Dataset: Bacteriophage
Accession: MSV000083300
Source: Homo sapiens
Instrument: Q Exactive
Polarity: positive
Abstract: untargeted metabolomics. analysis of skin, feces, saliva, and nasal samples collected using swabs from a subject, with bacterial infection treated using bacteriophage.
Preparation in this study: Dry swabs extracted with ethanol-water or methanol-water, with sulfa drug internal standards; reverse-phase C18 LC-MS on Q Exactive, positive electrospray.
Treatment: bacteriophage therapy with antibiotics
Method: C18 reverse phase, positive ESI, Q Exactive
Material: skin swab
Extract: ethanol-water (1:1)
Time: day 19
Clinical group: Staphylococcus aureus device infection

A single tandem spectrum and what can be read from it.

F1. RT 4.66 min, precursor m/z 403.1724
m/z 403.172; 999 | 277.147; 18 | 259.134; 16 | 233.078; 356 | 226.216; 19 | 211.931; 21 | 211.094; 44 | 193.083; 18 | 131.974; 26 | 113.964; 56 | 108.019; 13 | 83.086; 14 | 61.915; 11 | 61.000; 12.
The ion is C20H28NaO7+.
Fragment ions: m/z 193.083 C9H14NaO3+ | m/z 211.094 C9H16NaO4+ | m/z 233.078 C11H14NaO4+ | m/z 403.172 precursor
